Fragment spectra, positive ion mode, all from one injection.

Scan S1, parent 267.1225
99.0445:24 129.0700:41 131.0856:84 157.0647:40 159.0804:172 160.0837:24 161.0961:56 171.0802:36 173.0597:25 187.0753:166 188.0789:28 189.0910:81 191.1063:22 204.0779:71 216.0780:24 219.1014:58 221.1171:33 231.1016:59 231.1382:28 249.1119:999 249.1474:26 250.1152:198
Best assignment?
Likely formula C14H18O5 ([M+H]+, ion C14H19O5+). Estimated probability 0.95. tR 2.3 min.
Peak assignments: 129.0700 C10H9+; 131.0856 C10H11+; 157.0647 C11H9O+; 159.0804 C11H11O+; 161.0961 C11H13O+; 187.0753 C12H11O2+ (loss of C2H8O3); 189.0910 C12H13O2+ (loss of C2H6O3); 219.1014 C13H15O3+ (loss of CH4O2); 231.1016 C14H15O3+ (loss of 2 H2O); 249.1119 C14H17O4+ (loss of H2O)

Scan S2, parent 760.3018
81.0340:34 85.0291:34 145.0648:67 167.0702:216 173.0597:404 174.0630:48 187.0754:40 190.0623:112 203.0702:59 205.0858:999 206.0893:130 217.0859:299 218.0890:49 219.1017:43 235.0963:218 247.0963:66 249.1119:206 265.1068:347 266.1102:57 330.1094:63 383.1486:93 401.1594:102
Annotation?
[M+NH4]+ of Eleutheroside E (C34H46O18); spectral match. COc1cc(C2OCC3C(c4cc(OC)c(OC5OC(CO)C(O)C(O)C5O)c(OC)c4)OCC23)cc(OC)c1OC1OC(CO)C(O)C(O)C1O A positional isomer or stereoisomer could give the same spectrum. (Lignan glycosides). tR 2.3 min.
Peak assignments: 81.0340 C5H5O+; 85.0291 C4H5O2+; 145.0648 C10H9O+; 167.0702 C9H11O3+; 173.0597 C11H9O2+; 187.0754 C12H11O2+; 190.0623 C11H10O3+•; 203.0702 C12H11O3+; 205.0858 C12H13O3+; 217.0859 C13H13O3+; 219.1017 C13H15O3+; 235.0963 C13H15O4+; 247.0963 C14H15O4+; 265.1068 C14H17O5+; 383.1486 C22H23O6+; 401.1594 C22H25O7+

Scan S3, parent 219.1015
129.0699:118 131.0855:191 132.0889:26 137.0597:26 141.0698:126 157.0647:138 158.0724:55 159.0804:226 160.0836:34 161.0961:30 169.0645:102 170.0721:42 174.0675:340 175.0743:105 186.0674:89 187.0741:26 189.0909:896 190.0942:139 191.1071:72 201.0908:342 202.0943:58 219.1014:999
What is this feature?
Composition C13H15O3+; not identified further. May be an in-source fragment. Estimated probability 1.00. tR 2.4 min.
Peak assignments: 129.0699 C10H9+ (loss of C3H6O3); 131.0855 C10H11+ (loss of C3H4O3); 141.0698 C11H9+ (loss of C2H6O3); 157.0647 C11H9O+ (loss of C2H6O2); 159.0804 C11H11O+ (loss of C2H4O2); 169.0645 C12H9O+ (loss of CH6O2); 174.0675 C11H10O2+•; 189.0909 C12H13O2+ (loss of CH2O); 191.1071 C12H15O2+ (loss of CO); 201.0908 C13H13O2+ (loss of H2O); 219.1014 C13H15O3+ (precursor)

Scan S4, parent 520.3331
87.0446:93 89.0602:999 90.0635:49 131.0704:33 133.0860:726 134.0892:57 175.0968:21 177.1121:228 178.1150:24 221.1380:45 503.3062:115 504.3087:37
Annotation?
Putatively undecaethylene glycol (C22H46O12, [M+NH4]+): C(COCCOCCOCCOCCOCCOCCO)OCCOCCOCCOCCO. (Organooxygen compounds). tR 2.4 min.
Peak assignments: 87.0446 C4H7O2+; 89.0602 C4H9O2+; 131.0704 C6H11O3+; 175.0968 C8H15O4+; 177.1121 C8H17O4+; 221.1380 C10H21O5+; 503.3062 C22H47O12+ (loss of NH3)

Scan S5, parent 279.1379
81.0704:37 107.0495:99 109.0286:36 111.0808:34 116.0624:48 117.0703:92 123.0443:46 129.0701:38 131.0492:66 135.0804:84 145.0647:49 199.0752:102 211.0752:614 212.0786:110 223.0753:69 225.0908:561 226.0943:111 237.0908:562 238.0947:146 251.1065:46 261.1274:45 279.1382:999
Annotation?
Composition C19H19O2+; not identified further. Estimated probability 0.96. tR 2.4 min.
Peak assignments: 81.0704 C6H9+; 107.0495 C7H7O+; 109.0286 C6H5O2+; 111.0808 C7H11O+; 117.0703 C9H9+; 123.0443 C7H7O2+; 129.0701 C10H9+; 131.0492 C9H7O+; 135.0804 C9H11O+; 145.0647 C10H9O+; 199.0752 C13H11O2+ (loss of C6H8); 211.0752 C14H11O2+ (loss of C5H8); 223.0753 C15H11O2+ (loss of C4H8); 225.0908 C15H13O2+ (loss of C4H6); 237.0908 C16H13O2+ (loss of C3H6); 251.1065 C17H15O2+ (loss of C2H4); 261.1274 C19H17O+ (loss of H2O); 279.1382 C19H19O2+ (precursor)

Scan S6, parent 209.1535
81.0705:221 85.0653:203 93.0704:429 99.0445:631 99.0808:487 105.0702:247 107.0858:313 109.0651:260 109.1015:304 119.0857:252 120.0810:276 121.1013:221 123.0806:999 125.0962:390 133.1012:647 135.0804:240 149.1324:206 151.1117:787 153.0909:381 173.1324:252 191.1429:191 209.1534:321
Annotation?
Formula only (level 4): ion C13H21O2+; adduct uncertain. tR 2.4 min.
Peak assignments: 81.0705 C6H9+; 85.0653 C5H9O+; 93.0704 C7H9+; 99.0445 C5H7O2+; 99.0808 C6H11O+; 105.0702 C8H9+; 107.0858 C8H11+; 109.0651 C7H9O+; 109.1015 C8H13+; 119.0857 C9H11+ (loss of C4H10O2); 121.1013 C9H13+ (loss of C4H8O2); 123.0806 C8H11O+ (loss of C5H10O); 125.0962 C8H13O+ (loss of C5H8O); 135.0804 C9H11O+ (loss of C4H10O); 149.1324 C11H17+ (loss of C2H4O2); 151.1117 C10H15O+ (loss of C3H6O); 153.0909 C9H13O2+ (loss of C4H8); 173.1324 C13H17+ (loss of 2 H2O); 191.1429 C13H19O+ (loss of H2O); 209.1534 C13H21O2+ (precursor)

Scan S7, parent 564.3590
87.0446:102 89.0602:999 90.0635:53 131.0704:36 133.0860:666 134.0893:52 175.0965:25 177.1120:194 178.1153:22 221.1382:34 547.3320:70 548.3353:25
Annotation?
C24H50O13, seen as [M+NH4]+. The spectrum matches dodecaethylene glycol, OCCOCCOCCOCCOCCOCCOCCOCCOCCOCCOCCOCCO (MSI level 2). Class: Organooxygen compounds. tR 2.4 min.
Peak assignments: 87.0446 C4H7O2+; 89.0602 C4H9O2+; 131.0704 C6H11O3+; 175.0965 C8H15O4+; 177.1120 C8H17O4+; 221.1382 C10H21O5+; 547.3320 C24H51O13+ (loss of NH3)

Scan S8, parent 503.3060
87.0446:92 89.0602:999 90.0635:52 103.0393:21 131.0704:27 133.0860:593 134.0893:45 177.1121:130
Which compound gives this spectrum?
C22H46O12, seen as [M+H]+. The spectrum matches undecaethylene glycol, OCCOCCOCCOCCOCCOCCOCCOCCOCCOCCOCCO (MSI level 2). Belongs to Organic oxygen compounds > Organooxygen compounds. tR 2.3 min.
Peak assignments: 87.0446 C4H7O2+; 89.0602 C4H9O2+; 131.0704 C6H11O3+; 177.1121 C8H17O4+

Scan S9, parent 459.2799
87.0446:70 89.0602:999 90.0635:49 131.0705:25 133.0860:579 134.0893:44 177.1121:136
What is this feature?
Level 3: C20H42O11 | [M+H]+ | decaethylene glycol or isomer | OCCOCCOCCOCCOCCOCCOCCOCCOCCOCCO. Class: Organic oxygen compounds > Organooxygen compounds. tR 2.3 min.
Peak assignments: 87.0446 C4H7O2+; 89.0602 C4H9O2+; 131.0705 C6H11O3+; 177.1121 C8H17O4+

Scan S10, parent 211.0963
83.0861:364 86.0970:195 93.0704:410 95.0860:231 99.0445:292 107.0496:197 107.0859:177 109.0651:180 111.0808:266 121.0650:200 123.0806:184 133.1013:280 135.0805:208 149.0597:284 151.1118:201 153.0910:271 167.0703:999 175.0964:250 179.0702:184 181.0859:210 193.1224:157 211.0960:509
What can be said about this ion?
Precursor ion composition C11H15O4+; no structure assigned. tR 2.3 min.
Peak assignments: 83.0861 C6H11+; 93.0704 C7H9+; 95.0860 C7H11+; 99.0445 C5H7O2+; 107.0496 C7H7O+; 107.0859 C8H11+; 109.0651 C7H9O+; 111.0808 C7H11O+; 121.0650 C8H9O+ (loss of C3H6O3); 123.0806 C8H11O+ (loss of C3H4O3); 135.0805 C9H11O+ (loss of C2H4O3); 149.0597 C9H9O2+ (loss of C2H6O2); 153.0910 C9H13O2+ (loss of C2H2O2); 167.0703 C9H11O3+ (loss of C2H4O); 179.0702 C10H11O3+ (loss of CH4O); 181.0859 C10H13O3+ (loss of CH2O); 211.0960 C11H15O4+ (precursor)

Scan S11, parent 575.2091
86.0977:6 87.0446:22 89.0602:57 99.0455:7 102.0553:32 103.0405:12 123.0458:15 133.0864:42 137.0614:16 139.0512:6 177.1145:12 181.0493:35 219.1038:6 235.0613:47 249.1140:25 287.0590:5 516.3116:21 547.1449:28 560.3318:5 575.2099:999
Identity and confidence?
Likely formula C27H36O12 ([M+Na]+, ion C27H36NaO12+). Estimated probability 0.96. tR 2.4 min.
Candidates for C27H36O12 [M+Na]+, with the chance of each: Lyoniside, COc1cc(C2c3c(cc(OC)c(O)c3OC)CC(CO)C2COC2OCC(O)C(O)C2O)cc(OC)c1O 0.14; none of these 0.86
Peak assignments: 87.0446 C4H7O2+; 89.0602 C4H9O2+; 181.0493 C9H9O4+; 235.0613 C12H11O5+; 575.2099 C27H36NaO12+ (precursor)

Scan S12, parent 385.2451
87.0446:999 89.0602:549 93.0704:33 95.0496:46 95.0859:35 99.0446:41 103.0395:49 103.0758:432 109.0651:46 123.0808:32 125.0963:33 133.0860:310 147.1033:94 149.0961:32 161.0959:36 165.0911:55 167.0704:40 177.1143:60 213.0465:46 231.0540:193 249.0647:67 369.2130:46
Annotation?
Likely formula C17H36O9 ([M+H]+, ion C17H37O9+). Likely class: Organooxygen compounds. Estimated probability 0.94. tR 2.3 min.
Candidates for C17H36O9 [M+H]+, with the chance of each: COCCOCCOCCOCCOCCOCCOCCOCCO 0.49; none of these 0.51
Peak assignments: 87.0446 C4H7O2+; 89.0602 C4H9O2+; 95.0496 C6H7O+; 99.0446 C5H7O2+; 103.0395 C4H7O3+; 103.0758 C5H11O2+; 109.0651 C7H9O+; 165.0911 C10H13O2+; 167.0704 C9H11O3+; 369.2130 C16H33O9+ (loss of CH4)

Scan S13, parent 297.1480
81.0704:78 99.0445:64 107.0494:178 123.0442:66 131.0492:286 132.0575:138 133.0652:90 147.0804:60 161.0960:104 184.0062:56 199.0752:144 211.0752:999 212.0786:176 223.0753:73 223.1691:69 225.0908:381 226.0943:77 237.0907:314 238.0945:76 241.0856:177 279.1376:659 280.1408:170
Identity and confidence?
Composition C19H21O3+; not identified further. Estimated probability 1.00. tR 2.4 min.
Peak assignments: 81.0704 C6H9+; 99.0445 C5H7O2+; 107.0494 C7H7O+; 123.0442 C7H7O2+; 131.0492 C9H7O+; 132.0575 C9H8O+•; 133.0652 C9H9O+; 147.0804 C10H11O+; 161.0960 C11H13O+; 199.0752 C13H11O2+ (loss of C6H10O); 211.0752 C14H11O2+ (loss of C5H10O); 223.0753 C15H11O2+ (loss of C4H10O); 225.0908 C15H13O2+ (loss of C4H8O); 237.0907 C16H13O2+ (loss of C3H8O); 241.0856 C15H13O3+ (loss of C4H8); 279.1376 C19H19O2+ (loss of H2O)

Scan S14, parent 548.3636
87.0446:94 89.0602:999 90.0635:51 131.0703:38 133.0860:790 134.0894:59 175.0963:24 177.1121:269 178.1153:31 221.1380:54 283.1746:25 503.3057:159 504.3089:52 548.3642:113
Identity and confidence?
Likely formula C24H50O12 ([M+NH4]+, ion C24H54NO12+). Likely class: Organooxygen compounds. Estimated probability 0.94. tR 2.4 min.
Candidates for C24H50O12 [M+NH4]+, with the chance of each: CCOCCOCCOCCOCCOCCOCCOCCOCCOCCOCCOCCO (in silico) 0.13; none of these 0.87
Peak assignments: 87.0446 C4H7O2+; 89.0602 C4H9O2+; 177.1121 C8H17O4+; 221.1380 C10H21O5+; 503.3057 C22H47O12+ (loss of C2H7N); 548.3642 C24H54NO12+ (precursor)

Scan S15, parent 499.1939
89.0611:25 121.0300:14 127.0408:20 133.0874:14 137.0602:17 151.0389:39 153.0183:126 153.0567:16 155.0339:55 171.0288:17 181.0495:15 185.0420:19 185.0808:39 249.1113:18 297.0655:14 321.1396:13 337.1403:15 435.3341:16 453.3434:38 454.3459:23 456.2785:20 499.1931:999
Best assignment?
Likely formula C25H32O9 ([M+Na]+, ion C25H32NaO9+). This ion alone may not settle the call. Estimated probability 0.93. tR 2.4 min.
Peak assignments: 137.0602 C8H9O2+; 151.0389 C8H7O3+; 153.0183 C7H5O4+; 155.0339 C7H7O4+; 171.0288 C7H7O5+; 181.0495 C9H9O4+; 185.0420 C6H10NaO5+; 185.0808 C9H13O4+; 249.1113 C12H18NaO4+; 337.1403 C19H22NaO4+; 499.1931 C25H32NaO9+ (precursor)

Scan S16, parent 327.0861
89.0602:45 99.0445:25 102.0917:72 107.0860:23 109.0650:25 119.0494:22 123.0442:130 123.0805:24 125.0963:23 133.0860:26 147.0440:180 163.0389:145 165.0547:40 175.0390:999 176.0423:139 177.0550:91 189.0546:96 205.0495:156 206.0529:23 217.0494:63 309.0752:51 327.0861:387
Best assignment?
Composition C18H15O6+; not identified further. Likely class: Flavonoids. Estimated probability 1.00. tR 2.4 min.
Peak assignments: 123.0442 C7H7O2+; 147.0440 C9H7O2+; 163.0389 C9H7O3+; 175.0390 C10H7O3+; 177.0550 C10H9O3+; 189.0546 C11H9O3+; 205.0495 C11H9O4+; 217.0494 C12H9O4+; 309.0752 C18H13O5+ (loss of H2O); 327.0861 C18H15O6+ (precursor)

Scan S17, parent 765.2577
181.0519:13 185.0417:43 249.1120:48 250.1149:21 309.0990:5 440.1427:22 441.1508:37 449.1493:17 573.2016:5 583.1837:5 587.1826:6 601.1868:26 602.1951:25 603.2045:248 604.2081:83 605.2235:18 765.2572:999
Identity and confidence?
Level 2: Eleutheroside E | C34H46O18 | [M+Na]+ | COc1cc(C2OCC3C(c4cc(OC)c(OC5OC(CO)C(O)C(O)C5O)c(OC)c4)OCC23)cc(OC)c1OC1OC(CO)C(O)C(O)C1O Stereochemistry is not determined. (Lignans, neolignans and related compounds / Lignan glycosides). tR 2.3 min.
Peak assignments: 185.0417 C6H10NaO5+; 441.1508 C22H26NaO8+; 603.2045 C28H36NaO13+; 765.2572 C34H46NaO18+ (precursor)

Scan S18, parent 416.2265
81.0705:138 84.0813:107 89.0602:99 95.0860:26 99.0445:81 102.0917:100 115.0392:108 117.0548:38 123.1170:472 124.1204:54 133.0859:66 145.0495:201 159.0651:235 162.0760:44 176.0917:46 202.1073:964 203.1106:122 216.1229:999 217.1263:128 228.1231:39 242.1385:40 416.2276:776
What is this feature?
Likely formula C20H33NO8 ([M+H]+, ion C20H34NO8+). Estimated probability 0.96. tR 2.2 min.
Peak assignments: 81.0705 C6H9+; 84.0813 C5H10N+; 89.0602 C4H9O2+; 99.0445 C5H7O2+; 102.0917 C5H12NO+; 115.0392 C5H7O3+; 123.1170 C9H15+; 145.0495 C6H9O4+; 159.0651 C7H11O4+; 162.0760 C6H12NO4+; 176.0917 C7H14NO4+; 202.1073 C9H16NO4+; 216.1229 C10H18NO4+; 416.2276 C20H34NO8+ (precursor)

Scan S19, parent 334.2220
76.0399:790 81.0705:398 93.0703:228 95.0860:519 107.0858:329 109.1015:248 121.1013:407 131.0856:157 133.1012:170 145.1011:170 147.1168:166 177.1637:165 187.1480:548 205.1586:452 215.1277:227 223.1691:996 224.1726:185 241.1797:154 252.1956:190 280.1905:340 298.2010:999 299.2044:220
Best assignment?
Likely formula C16H31NO6 ([M+H]+, ion C16H32NO6+). Likely class: Carboxylic acids and derivatives. Estimated probability 0.99. tR 2.4 min.
Candidates for C16H31NO6 [M+H]+, with the chance of each: O=C(O)CNC(=O)CCCCCCCC(O)C(O)CCCCO (in silico) 0.13; none of these 0.87
Peak assignments: 76.0399 C2H6NO2+; 81.0705 C6H9+; 93.0703 C7H9+; 95.0860 C7H11+; 107.0858 C8H11+; 109.1015 C8H13+; 121.1013 C9H13+; 131.0856 C10H11+; 145.1011 C11H13+; 147.1168 C11H15+; 177.1637 C13H21+; 187.1480 C14H19+; 205.1586 C14H21O+; 215.1277 C11H19O4+; 223.1691 C14H23O2+; 241.1797 C14H25O3+ (loss of C2H7NO3); 252.1956 C15H26NO2+ (loss of CH6O4); 280.1905 C16H26NO3+ (loss of 3 H2O); 298.2010 C16H28NO4+ (loss of 2 H2O)

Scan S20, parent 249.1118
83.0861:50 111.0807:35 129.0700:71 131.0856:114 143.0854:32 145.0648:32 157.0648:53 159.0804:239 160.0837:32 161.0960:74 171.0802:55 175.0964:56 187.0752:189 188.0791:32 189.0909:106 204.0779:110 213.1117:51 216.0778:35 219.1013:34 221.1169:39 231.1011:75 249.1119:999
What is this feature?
Composition C14H17O4+; not identified further. Estimated probability 1.00. tR 2.3 min.
Peak assignments: 83.0861 C6H11+; 111.0807 C7H11O+; 129.0700 C10H9+; 131.0856 C10H11+; 143.0854 C11H11+; 145.0648 C10H9O+; 157.0648 C11H9O+ (loss of C3H8O3); 159.0804 C11H11O+ (loss of C3H6O3); 161.0960 C11H13O+ (loss of C3H4O3); 171.0802 C12H11O+ (loss of C2H6O3); 187.0752 C12H11O2+ (loss of C2H6O2); 189.0909 C12H13O2+ (loss of C2H4O2); 204.0779 C12H12O3+•; 216.0778 C13H12O3+•; 219.1013 C13H15O3+ (loss of CH2O); 221.1169 C13H17O3+ (loss of CO); 231.1011 C14H15O3+ (loss of H2O); 249.1119 C14H17O4+ (precursor)

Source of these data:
Source given for the study: environmental samples
MS platform: Q Exactive
Study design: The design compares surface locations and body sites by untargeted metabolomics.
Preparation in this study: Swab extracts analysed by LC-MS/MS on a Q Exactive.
Area: passenger
Material: car surface swab
Study: MS Human habitat Group 3
